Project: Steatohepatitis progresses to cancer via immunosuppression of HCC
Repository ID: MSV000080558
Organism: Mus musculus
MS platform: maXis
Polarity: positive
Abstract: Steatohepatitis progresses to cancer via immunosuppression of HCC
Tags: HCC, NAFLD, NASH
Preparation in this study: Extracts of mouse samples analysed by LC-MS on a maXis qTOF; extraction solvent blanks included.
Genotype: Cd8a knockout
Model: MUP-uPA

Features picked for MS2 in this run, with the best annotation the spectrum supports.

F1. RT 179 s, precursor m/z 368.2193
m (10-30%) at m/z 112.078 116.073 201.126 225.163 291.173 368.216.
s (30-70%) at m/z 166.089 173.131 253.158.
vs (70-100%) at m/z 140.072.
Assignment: Ion C18H30N3O5+, likely [M+H]+ of C18H29N3O5; structure open. Likely class: Polypeptides.
Structure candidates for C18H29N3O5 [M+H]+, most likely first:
- 9% CCC(C)C(NC(=O)C1CCCN1C(C)=O)C(=O)N1CCCC1C(=O)O (in silico)
- 5% CC(=O)N1CCCC1C(=O)NC(CC(C)C)C(=O)N1CCCC1C(=O)O (in silico)
- 86% other
Peak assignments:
- 140.072 C7H10NO2+
- 201.126 C9H17N2O3+
- 225.163 C12H21N2O2+
- 253.158 C13H21N2O3+
- 291.173 C16H23N2O3+
- 368.216 C18H30N3O5+ (precursor)

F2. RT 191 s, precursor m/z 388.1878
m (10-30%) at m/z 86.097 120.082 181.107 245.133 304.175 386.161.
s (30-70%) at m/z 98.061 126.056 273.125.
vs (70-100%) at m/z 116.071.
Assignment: Ion C20H26N3O5+, likely [M+H]+ of C20H25N3O5; structure open. Likely class: Carboxylic acids and derivatives.
Structure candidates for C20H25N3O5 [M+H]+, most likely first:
- 20% O=CN1CCCC1C(=O)NC(Cc1ccccc1)C(=O)N1CCCC1C(=O)O (in silico)
- 80% other
Peak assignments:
- 86.097 C5H12N+
- 98.061 C5H8NO+
- 116.071 C5H10NO2+
- 120.082 C8H10N+
- 126.056 C6H8NO2+
- 245.133 C19H17+
- 273.125 C15H17N2O3+

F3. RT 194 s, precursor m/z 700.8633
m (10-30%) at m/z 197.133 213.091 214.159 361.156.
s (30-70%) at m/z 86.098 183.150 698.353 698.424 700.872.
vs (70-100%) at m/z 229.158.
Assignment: Not annotated.

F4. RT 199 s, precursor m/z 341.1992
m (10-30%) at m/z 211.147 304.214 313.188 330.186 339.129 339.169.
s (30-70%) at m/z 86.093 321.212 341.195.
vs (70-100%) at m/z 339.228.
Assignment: Unknown.

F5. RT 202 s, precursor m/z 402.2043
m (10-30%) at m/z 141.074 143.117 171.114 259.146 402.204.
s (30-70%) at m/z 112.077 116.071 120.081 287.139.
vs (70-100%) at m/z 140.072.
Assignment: Ion C21H28N3O5+, likely [M+H]+ of C21H27N3O5; structure open. Likely class: Polypeptides.
Structure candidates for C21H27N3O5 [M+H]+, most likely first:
- 19% CC(=O)N1CCCC1C(=O)NC(Cc1ccccc1)C(=O)N1CCCC1C(=O)O (in silico)
- 81% other
Peak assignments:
- 112.077 C6H10NO+
- 116.071 C5H10NO2+
- 120.081 C8H10N+
- 140.072 C7H10NO2+
- 143.117 C7H15N2O+
- 171.114 C8H15N2O2+
- 259.146 C15H19N2O2+
- 287.139 C16H19N2O3+
- 402.204 C21H28N3O5+ (precursor)
